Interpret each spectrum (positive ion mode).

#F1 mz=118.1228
[44.0502 100] C2H6N+ (loss of C4H10O)
[59.0733 67]
[58.0656 67] C3H8N+ (loss of C3H8O)
[72.0808 60] C4H10N+ (loss of C2H6O)
[100.1124 44] C6H14N+ (loss of H2O)
[45.0339 36] C2H5O+ (loss of C4H11N)
[74.0967 29] C4H12N+ (loss of C2H4O)
[72.9368 25]
[118.1225 20] C6H16NO+ precursor
[46.0655 10] C2H8N+ (loss of C4H8O)
[70.0656 7] C4H8N+ (loss of C2H8O)
[71.9294 6]
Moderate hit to N,N-Diethylethanolamine, CCN(CC)CCO; C6H15NO as [M+H]+. The formula is firmer than the structure. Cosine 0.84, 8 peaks.

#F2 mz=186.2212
[186.2208 100] C12H28N+ precursor
[130.1589 73] C8H20N+ (loss of C4H8)
[74.0970 38] C4H12N+ (loss of C8H16)
[57.0704 37] C4H9+ (loss of C8H19N)
[41.0393 17] C3H5+ (loss of C9H23N)
[44.0497 6] C2H6N+ (loss of C10H22)
[86.0951 4]
[128.1396 4]
[98.9727 3]
[169.0546 3]
[72.9362 3]
[140.9101 3]
[168.1368 2]
Composition C12H28N+; not identified further. Likely class: Organonitrogen compounds. (p = 1.00).

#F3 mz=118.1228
[44.0500 100] C2H6N+ (loss of C4H10O)
[72.0812 91] C4H10N+ (loss of C2H6O)
[59.0733 83]
[58.0655 70] C3H8N+ (loss of C3H8O)
[100.1121 57] C6H14N+ (loss of H2O)
[45.0339 35] C2H5O+ (loss of C4H11N)
[118.1228 33] C6H16NO+ precursor
[72.9358 16]
[74.0970 16] C4H12N+ (loss of C2H4O)
[46.0660 9] C2H8N+ (loss of C4H8O)
[67.9350 8]
[42.0357 4]
[71.9304 3]
[M+H]+ of C6H15NO. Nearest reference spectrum N,N-Diethylethanolamine, CCN(CC)CCO; the fit is partial, so an isomer is as likely. Belongs to Organonitrogen compounds. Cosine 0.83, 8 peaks.

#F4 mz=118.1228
[44.0502 100] C2H6N+ (loss of C4H10O)
[59.0731 99]
[72.0810 79] C4H10N+ (loss of C2H6O)
[58.0655 75] C3H8N+ (loss of C3H8O)
[45.0345 52]
[100.1121 46] C6H14N+ (loss of H2O)
[74.0968 31] C4H12N+ (loss of C2H4O)
[72.9366 20]
[118.1234 19] C6H16NO+ precursor
[71.9299 8]
[46.0657 7] C2H8N+ (loss of C4H8O)
[55.9347 3]
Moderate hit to N,N-Diethylethanolamine, CCN(CC)CCO; C6H15NO as [M+H]+. The formula is firmer than the structure. (Organonitrogen compounds). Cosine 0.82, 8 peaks.

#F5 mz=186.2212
[186.2203 100] C12H28N+ precursor
[130.1580 58] C8H20N+ (loss of C4H8)
[57.0703 41] C4H9+ (loss of C8H19N)
[74.0959 13] C4H12N+ (loss of C8H16)
[41.0388 6] C3H5+ (loss of C9H23N)
[58.0743 5]
[86.0966 3] C5H12N+ (loss of C7H16)
[125.0070 2]
[170.0765 2]
Composition C12H28N+; not identified further. Likely class: Organonitrogen compounds. (p = 1.00).

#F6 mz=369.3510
[369.3490 100] C27H45+ precursor
[161.1311 75] C12H17+
[147.1158 53] C11H15+
[81.0690 44] C6H9+
[109.1021 42]
[149.1323 32] C11H17+
[67.0541 27] C5H7+
[257.2239 27]
[135.1147 23]
[71.0853 23] C5H11+
[119.0840 21]
[61.0863 21]
[95.0850 20] C7H11+
[179.1807 19]
[43.0541 17] C3H7+
[218.1988 16]
[287.2678 15]
[57.0707 15] C4H9+
[215.1697 15]
[193.1930 14]
[259.2370 12]
[123.1169 12] C9H15+
[83.0849 11] C6H11+
[247.2408 11] C18H31+ (loss of C9H14)
[163.1441 9]
[201.1599 9]
[177.1640 8] C13H21+ (loss of C14H24)
[203.1755 7]
Composition C27H45+; not identified further. (p = 0.95).
Structure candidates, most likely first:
CC(C)CCCC(C)C1CCC2C3C=CC4C=CCCC4(C)C3CCC12C as [M+H]+, p=10%
Cholesterol, CC(C)CCCC(C)C1CCC2C3CC=C4CC(O)CCC4(C)C3CCC12C as [M+H-H2O]+, p=9%
other, p=81%

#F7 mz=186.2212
[186.2206 100] C12H28N+ precursor
[130.1584 64] C8H20N+ (loss of C4H8)
[57.0701 59] C4H9+ (loss of C8H19N)
[41.0387 12] C3H5+ (loss of C9H23N)
[100.9338 5]
[114.9641 5]
[86.0953 4] C5H12N+ (loss of C7H16)
[72.0805 4] C4H10N+ (loss of C8H18)
[128.1423 3] C8H18N+ (loss of C4H10)
[84.0812 2]
Composition C12H28N+; not identified further. Likely class: Organonitrogen compounds. (p = 1.00).

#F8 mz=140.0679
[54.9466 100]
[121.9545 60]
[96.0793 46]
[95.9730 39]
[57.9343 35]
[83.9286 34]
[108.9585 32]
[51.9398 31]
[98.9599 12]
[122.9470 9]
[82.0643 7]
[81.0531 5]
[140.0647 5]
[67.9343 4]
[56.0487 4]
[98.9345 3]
Unknown.

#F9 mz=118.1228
[44.0501 100] C2H6N+ (loss of C4H10O)
[58.0655 80] C3H8N+ (loss of C3H8O)
[59.0733 79]
[72.0807 75] C4H10N+ (loss of C2H6O)
[45.0340 59] C2H5O+ (loss of C4H11N)
[100.1122 49] C6H14N+ (loss of H2O)
[118.1226 35] C6H16NO+ precursor
[72.9375 25]
[74.0964 17] C4H12N+ (loss of C2H4O)
[67.9352 9]
[71.9288 9]
[46.0656 7] C2H8N+ (loss of C4H8O)
[73.9368 6]
[116.1081 3]
[55.9345 3]
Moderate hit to N,N-Diethylethanolamine, CCN(CC)CCO; C6H15NO as [M+H]+. The formula is firmer than the structure. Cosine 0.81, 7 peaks.

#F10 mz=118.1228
[44.0501 100] C2H6N+ (loss of C4H10O)
[59.0735 92]
[58.0656 76] C3H8N+ (loss of C3H8O)
[72.0808 59] C4H10N+ (loss of C2H6O)
[100.1124 57] C6H14N+ (loss of H2O)
[45.0340 37] C2H5O+ (loss of C4H11N)
[74.0967 19] C4H12N+ (loss of C2H4O)
[118.1225 19] C6H16NO+ precursor
[72.9374 12]
[71.9288 10]
[85.9373 10]
[67.9358 6]
[46.0652 5] C2H8N+ (loss of C4H8O)
[M+H]+ of C6H15NO. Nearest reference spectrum N,N-Diethylethanolamine, CCN(CC)CCO; the fit is partial, so an isomer is as likely. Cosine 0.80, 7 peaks.

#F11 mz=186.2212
[186.2207 100] C12H28N+ precursor
[130.1589 42] C8H20N+ (loss of C4H8)
[57.0700 38] C4H9+ (loss of C8H19N)
[74.0965 33] C4H12N+ (loss of C8H16)
[41.0397 12]
[133.9102 4]
[74.0606 4]
[140.1425 3]
[102.0902 3]
[57.0351 2]
[128.1406 2]
[105.0400 1]
Composition C12H28N+; not identified further. Likely class: Organonitrogen compounds. (p = 1.00).

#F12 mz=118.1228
[44.0500 100] C2H6N+ (loss of C4H10O)
[59.0735 82]
[58.0654 79] C3H8N+ (loss of C3H8O)
[72.0809 73] C4H10N+ (loss of C2H6O)
[100.1121 72] C6H14N+ (loss of H2O)
[45.0341 61] C2H5O+ (loss of C4H11N)
[74.0962 25] C4H12N+ (loss of C2H4O)
[118.1220 24] C6H16NO+ precursor
[72.9367 17]
[71.9294 8]
[46.0653 7] C2H8N+ (loss of C4H8O)
[70.0648 6] C4H8N+ (loss of C2H8O)
[89.9321 4]
[57.0581 4]
[73.9386 3]
[M+H]+ of C6H15NO. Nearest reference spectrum N,N-Diethylethanolamine, CCN(CC)CCO; the fit is partial, so an isomer is as likely. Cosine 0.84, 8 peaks.

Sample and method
Organism or sample type: Homo sapiens
Mass spectrometer: 6545 Q-TOF LC/MS
Data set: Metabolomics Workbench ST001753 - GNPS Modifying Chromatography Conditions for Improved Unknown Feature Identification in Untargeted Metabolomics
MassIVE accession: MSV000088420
